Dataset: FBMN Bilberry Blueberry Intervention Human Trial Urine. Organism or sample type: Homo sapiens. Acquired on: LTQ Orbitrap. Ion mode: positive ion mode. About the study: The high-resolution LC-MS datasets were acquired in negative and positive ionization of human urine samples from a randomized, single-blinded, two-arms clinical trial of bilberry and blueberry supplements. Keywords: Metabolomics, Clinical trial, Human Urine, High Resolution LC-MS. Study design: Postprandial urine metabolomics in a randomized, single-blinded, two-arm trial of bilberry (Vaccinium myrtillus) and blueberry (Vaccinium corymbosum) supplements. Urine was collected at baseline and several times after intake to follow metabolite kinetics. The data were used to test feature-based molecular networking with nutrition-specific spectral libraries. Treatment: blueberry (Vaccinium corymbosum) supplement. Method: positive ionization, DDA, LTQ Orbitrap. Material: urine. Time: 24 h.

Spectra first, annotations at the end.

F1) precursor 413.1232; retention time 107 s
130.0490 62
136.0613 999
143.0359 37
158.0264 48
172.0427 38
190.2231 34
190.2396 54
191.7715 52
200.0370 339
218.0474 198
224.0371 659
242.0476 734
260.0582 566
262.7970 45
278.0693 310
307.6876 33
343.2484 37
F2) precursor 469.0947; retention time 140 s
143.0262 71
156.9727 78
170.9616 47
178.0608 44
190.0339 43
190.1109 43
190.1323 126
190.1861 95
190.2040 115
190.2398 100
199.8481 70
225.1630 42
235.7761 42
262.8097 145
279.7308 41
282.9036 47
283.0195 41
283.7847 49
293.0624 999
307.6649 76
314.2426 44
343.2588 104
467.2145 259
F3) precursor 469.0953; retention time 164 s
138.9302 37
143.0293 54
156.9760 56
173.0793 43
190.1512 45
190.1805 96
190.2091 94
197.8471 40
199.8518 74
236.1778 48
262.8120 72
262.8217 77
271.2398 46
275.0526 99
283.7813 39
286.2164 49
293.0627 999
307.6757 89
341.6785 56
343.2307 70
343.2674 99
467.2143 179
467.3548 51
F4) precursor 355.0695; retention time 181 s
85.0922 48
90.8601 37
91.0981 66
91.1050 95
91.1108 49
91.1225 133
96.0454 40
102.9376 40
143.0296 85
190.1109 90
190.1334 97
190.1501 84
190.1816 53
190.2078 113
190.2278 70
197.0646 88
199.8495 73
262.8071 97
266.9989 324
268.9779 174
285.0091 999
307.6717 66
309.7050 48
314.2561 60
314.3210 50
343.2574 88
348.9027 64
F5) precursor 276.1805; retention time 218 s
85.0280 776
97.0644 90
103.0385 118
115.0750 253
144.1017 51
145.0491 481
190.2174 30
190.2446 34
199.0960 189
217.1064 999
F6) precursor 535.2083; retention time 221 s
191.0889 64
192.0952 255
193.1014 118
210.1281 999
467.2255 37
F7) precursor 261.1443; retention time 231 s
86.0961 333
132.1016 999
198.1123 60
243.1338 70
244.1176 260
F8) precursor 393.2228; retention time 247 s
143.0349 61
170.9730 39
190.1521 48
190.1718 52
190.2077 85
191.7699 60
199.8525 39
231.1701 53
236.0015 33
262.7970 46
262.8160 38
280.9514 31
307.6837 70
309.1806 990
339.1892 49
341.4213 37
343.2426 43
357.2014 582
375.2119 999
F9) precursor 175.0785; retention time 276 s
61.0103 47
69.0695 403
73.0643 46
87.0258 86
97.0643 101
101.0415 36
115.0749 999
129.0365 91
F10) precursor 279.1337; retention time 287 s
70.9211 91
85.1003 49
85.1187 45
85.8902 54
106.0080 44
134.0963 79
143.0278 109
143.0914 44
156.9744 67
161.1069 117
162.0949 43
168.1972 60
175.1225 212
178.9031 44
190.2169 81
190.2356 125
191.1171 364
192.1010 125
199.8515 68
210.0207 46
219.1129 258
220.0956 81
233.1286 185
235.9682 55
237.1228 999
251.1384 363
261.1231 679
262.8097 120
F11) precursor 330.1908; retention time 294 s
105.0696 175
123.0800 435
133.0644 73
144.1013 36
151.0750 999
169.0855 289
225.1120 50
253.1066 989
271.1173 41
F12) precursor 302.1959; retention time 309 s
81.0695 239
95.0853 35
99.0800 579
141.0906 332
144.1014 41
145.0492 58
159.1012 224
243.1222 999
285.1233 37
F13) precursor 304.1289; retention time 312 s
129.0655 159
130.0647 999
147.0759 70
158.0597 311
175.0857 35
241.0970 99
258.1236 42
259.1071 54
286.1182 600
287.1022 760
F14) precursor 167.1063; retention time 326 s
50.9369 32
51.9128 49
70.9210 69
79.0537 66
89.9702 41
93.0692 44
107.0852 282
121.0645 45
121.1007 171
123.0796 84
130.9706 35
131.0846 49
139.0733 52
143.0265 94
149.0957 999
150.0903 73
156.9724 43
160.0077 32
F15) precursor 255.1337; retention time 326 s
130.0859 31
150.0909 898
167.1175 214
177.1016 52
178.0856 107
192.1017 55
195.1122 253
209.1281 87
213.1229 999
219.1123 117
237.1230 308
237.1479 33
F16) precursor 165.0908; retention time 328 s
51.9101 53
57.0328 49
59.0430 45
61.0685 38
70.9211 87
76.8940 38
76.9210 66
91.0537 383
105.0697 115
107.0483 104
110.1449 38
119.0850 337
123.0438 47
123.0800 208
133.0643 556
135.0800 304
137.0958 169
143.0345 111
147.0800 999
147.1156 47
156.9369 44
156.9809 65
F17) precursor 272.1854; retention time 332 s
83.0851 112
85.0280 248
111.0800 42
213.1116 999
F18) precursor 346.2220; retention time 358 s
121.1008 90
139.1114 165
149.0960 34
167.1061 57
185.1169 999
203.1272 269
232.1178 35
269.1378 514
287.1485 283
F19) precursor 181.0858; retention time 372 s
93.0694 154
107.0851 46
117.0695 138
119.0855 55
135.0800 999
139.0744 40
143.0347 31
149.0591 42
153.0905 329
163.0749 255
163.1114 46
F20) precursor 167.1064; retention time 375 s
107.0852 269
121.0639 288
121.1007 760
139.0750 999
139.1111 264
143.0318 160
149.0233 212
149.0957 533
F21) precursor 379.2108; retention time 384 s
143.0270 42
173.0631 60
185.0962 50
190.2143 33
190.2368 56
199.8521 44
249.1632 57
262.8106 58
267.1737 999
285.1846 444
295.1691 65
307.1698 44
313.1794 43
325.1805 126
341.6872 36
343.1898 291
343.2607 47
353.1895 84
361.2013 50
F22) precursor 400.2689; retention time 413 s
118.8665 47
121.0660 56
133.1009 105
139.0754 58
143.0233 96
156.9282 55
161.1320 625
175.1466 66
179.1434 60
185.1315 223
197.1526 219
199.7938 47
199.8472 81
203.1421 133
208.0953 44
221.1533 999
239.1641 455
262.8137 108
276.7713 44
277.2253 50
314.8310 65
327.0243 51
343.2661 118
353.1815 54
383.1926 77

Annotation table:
F1 (413.1232): Likely formula C15H20N6O6S ([M+H]+, ion C15H21N6O6S+). Confidence 0.97.
Peak formulas, by exact mass: 130.0490 = C5H8NO3+; 136.0613 = C5H6N5+; 158.0264 = C6H8NO2S+; 200.0370 = C8H10NO3S+; 218.0474 = C8H12NO4S+; 224.0371 = C10H10NO3S+; 242.0476 = C10H12NO4S+; 260.0582 = C10H14NO5S+
Possible structures for C15H20N6O6S [M+H]+ (probability): CC(=O)NC(CSCC1OC(n2cnc3c(N)ncnc32)C(O)C1O)C(=O)O (in silico): 19%; something else: 81%
F2 (469.0947): Unassigned.
F3 (469.0953): No confident match or formula.
F4 (355.0695): No annotation.
F5 (276.1805): Fragments are those of a acylcarnitine. Mass fits CAR 6:0;O, C13H25NO5, as [M+H]+.
Peak formulas, by exact mass: 85.0280 = C4H5O2+; 97.0644 = C6H9O+; 103.0385 = C4H7O3+; 115.0750 = C6H11O2+; 144.1017 = C7H14NO2+; 145.0491 = C6H9O4+; 199.0960 = C10H15O4+; 217.1064 = C10H17O5+
F6 (535.2083): No annotation.
F7 (261.1443): Formula C11H20N2O5, ion [M+H]+. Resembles gamma-Glutamylleucine (CC(C)CC(NC(=O)CCC(N)C(=O)O)C(=O)O) but not peak for peak; possibly an isomer.
Peak formulas, by exact mass: 86.0961 = C5H12N+; 132.1016 = C6H14NO2+; 198.1123 = C10H16NO3+; 243.1338 = C11H19N2O4+; 244.1176 = C11H18NO5+
F8 (393.2228): Likely formula C17H32N2O8 ([M+H]+, ion C17H33N2O8+).
Peak formulas, by exact mass: 231.1701 = C11H23N2O3+; 309.1806 = C16H25N2O4+; 357.2014 = C17H29N2O6+; 375.2119 = C17H31N2O7+
F9 (175.0785): Ion formula C8H15O2S+; adduct and structure open.
Peak formulas, by exact mass: 61.0103 = C2H5S+; 69.0695 = C5H9+; 73.0643 = C4H9O+; 87.0258 = C4H7S+; 97.0643 = C6H9O+; 115.0749 = C6H11O2+; 129.0365 = C6H9OS+
F10 (279.1337): Likely formula C14H18N2O4 ([M+H]+, ion C14H19N2O4+).
Peak formulas, by exact mass: 85.1003 = C6H13+; 134.0963 = C9H12N+; 161.1069 = C10H13N2+; 175.1225 = C11H15N2+; 191.1171 = C11H15N2O+; 192.1010 = C11H14NO2+; 219.1129 = C12H15N2O2+; 220.0956 = C12H14NO3+; 233.1286 = C13H17N2O2+; 237.1228 = C12H17N2O3+; 251.1384 = C13H19N2O3+; 261.1231 = C14H17N2O3+
F11 (330.1908): Ion formula C16H28NO6+; adduct and structure open. Likely class: Fatty Acyls. Confidence 1.00.
Peak formulas, by exact mass: 105.0696 = C8H9+; 123.0800 = C8H11O+; 133.0644 = C9H9O+; 151.0750 = C9H11O2+; 169.0855 = C9H13O3+; 225.1120 = C12H17O4+; 253.1066 = C13H17O5+; 271.1173 = C13H19O6+
F12 (302.1959): Ion formula C15H28NO5+; adduct and structure open. Confidence 1.00.
Peak formulas, by exact mass: 81.0695 = C6H9+; 99.0800 = C6H11O+; 141.0906 = C8H13O2+; 144.1014 = C7H14NO2+; 145.0492 = C6H9O4+; 159.1012 = C8H15O3+; 243.1222 = C12H19O5+
F13 (304.1289): Likely formula C15H17N3O4 ([M+H]+, ion C15H18N3O4+). Likely class: Carboxylic acids and derivatives.
Peak formulas, by exact mass: 129.0655 = C5H9N2O2+; 130.0647 = C9H8N+; 147.0759 = C5H11N2O3+; 158.0597 = C10H8NO+; 241.0970 = C14H13N2O2+; 258.1236 = C14H16N3O2+; 259.1071 = C14H15N2O3+; 286.1182 = C15H16N3O3+; 287.1022 = C15H15N2O4+
Possible structures for C15H17N3O4 [M+H]+ (probability): indol-3-ylacetylglutamine, NC(=O)CCC(NC(=O)Cc1c[nH]c2ccccc12)C(=O)O: 38%; NC(=O)CCC(NC(=O)Cc1cc2ccccc2[nH]1)C(=O)O: 4%; something else: 58%
F14 (167.1063): Likely formula C10H14O2 ([M+H]+, ion C10H15O2+). Confidence 0.95.
Peak formulas, by exact mass: 79.0537 = C6H7+; 93.0692 = C7H9+; 107.0852 = C8H11+; 121.0645 = C8H9O+; 121.1007 = C9H13+; 123.0796 = C8H11O+; 131.0846 = C10H11+; 149.0957 = C10H13O+
F15 (255.1337): Likely formula C12H18N2O4 ([M+H]+, ion C12H19N2O4+). Likely class: Carboxylic acids and derivatives. Confidence 0.90.
Peak formulas, by exact mass: 150.0909 = C9H12NO+; 167.1175 = C9H15N2O+; 177.1016 = C10H13N2O+; 178.0856 = C10H12NO2+; 192.1017 = C11H14NO2+; 195.1122 = C10H15N2O2+; 209.1281 = C11H17N2O2+; 213.1229 = C10H17N2O3+; 219.1123 = C12H15N2O2+; 237.1230 = C12H17N2O3+
Possible structures for C12H18N2O4 [M+H]+ (probability): 2-acetamido-6-(5-oxo-2H-pyrrol-1-yl)hexanoic acid, CC(=O)NC(CCCCN1CC=CC1=O)C(=O)O: 10%; CC#CC(=O)NCCCCC(NC(C)=O)C(=O)O (in silico): 6%; something else: 84%
F16 (165.0908): Likely formula C10H12O2 ([M+H]+, ion C10H13O2+). Confidence 0.93.
Peak formulas, by exact mass: 57.0328 = C3H5O+; 91.0537 = C7H7+; 105.0697 = C8H9+; 107.0483 = C7H7O+; 119.0850 = C9H11+; 123.0438 = C7H7O2+; 123.0800 = C8H11O+; 133.0643 = C9H9O+; 135.0800 = C9H11O+; 137.0958 = C9H13O+; 147.0800 = C10H11O+
Possible structures for C10H12O2 [M+H]+ (probability): 1-(2-methoxy-6-methylphenyl)ethanone, COc1cccc(C)c1C(C)=O: 14%; 1-(2-methoxy-3-methylphenyl)ethanone, COc1c(C)cccc1C(C)=O: 8%; 1-(2-methoxy-4-methylphenyl)ethanone, COc1cc(C)ccc1C(C)=O: 3%; something else: 75%
F17 (272.1854): Ion formula C14H26NO4+; adduct and structure open. Likely class: Fatty Acyls.
Peak formulas, by exact mass: 83.0851 = C6H11+; 85.0280 = C4H5O2+; 111.0800 = C7H11O+; 213.1116 = C11H17O4+
F18 (346.2220): Ion formula C17H32NO6+; adduct and structure open.
Peak formulas, by exact mass: 121.1008 = C9H13+; 139.1114 = C9H15O+; 167.1061 = C10H15O2+; 185.1169 = C10H17O3+; 203.1272 = C10H19O4+; 269.1378 = C14H21O5+; 287.1485 = C14H23O6+
F19 (181.0858): Likely formula C10H12O3 ([M+H]+, ion C10H13O3+). Confidence 0.89.
Peak formulas, by exact mass: 93.0694 = C7H9+; 107.0851 = C8H11+; 117.0695 = C9H9+; 119.0855 = C9H11+; 135.0800 = C9H11O+; 139.0744 = C8H11O2+; 149.0591 = C9H9O2+; 153.0905 = C9H13O2+; 163.0749 = C10H11O2+
F20 (167.1064): Likely formula C10H14O2 ([M+H]+, ion C10H15O2+).
Peak formulas, by exact mass: 107.0852 = C8H11+; 121.0639 = C8H9O+; 121.1007 = C9H13+; 139.0750 = C8H11O2+; 139.1111 = C9H15O+; 149.0957 = C10H13O+
Possible structures for C10H14O2 [M+H]+ (probability): 4-ethyl-4-hydroxy-3,5-dimethylcyclohexa-2,5-dien-1-one, CCC1(O)C(C)=CC(=O)C=C1C: 15%; Camphorquinone, CC12CCC(C(=O)C1=O)C2(C)C: 4%; 3a,6-dimethyl-3,4,5,7a-tetrahydro-1-benzofuran-2-one, CC1=CC2OC(=O)CC2(C)CC1: 3%; something else: 78%
F21 (379.2108): Likely formula C21H30O6 ([M+H]+, ion C21H31O6+). Likely class: Steroids and steroid derivatives. Confidence 0.97.
Peak formulas, by exact mass: 185.0962 = C13H13O+; 249.1632 = C19H21+; 267.1737 = C19H23O+; 285.1846 = C19H25O2+; 295.1691 = C20H23O2+; 313.1794 = C20H25O3+; 343.1898 = C21H27O4+; 361.2013 = C21H29O5+
Possible structures for C21H30O6 [M+H]+ (probability): 6-beta-Hydroxycortisol, CC12CCC(=O)C=C1C(O)CC1C2C(O)CC2(C)C1CCC2(O)C(=O)CO: 24%; 18-hydroxycortisol, CC12CCC(=O)C=C1CCC1C2C(O)CC2(CO)C1CCC2(O)C(=O)CO: 17%; CC12C=CC(=O)CC1(O)CCC1C2C(O)CC2(C)C1CCC2(O)C(=O)CO: 8%; CC12CCC(=O)C=C1CC(O)C1C2C(O)CC2(C)C1CCC2(O)C(=O)CO: 7%; CC12CCC(=O)C=C1CCC1C2C(O)CC2(C)C1CCC2(O)C(=O)C(O)O: 5%; something else: 39%
F22 (400.2689): Ion formula C21H38NO6+; adduct and structure open.
Peak formulas, by exact mass: 133.1009 = C10H13+; 139.0754 = C8H11O2+; 161.1320 = C12H17+; 179.1434 = C12H19O+; 185.1315 = C14H17+; 197.1526 = C12H21O2+; 203.1421 = C14H19O+; 221.1533 = C14H21O2+; 239.1641 = C14H23O3+
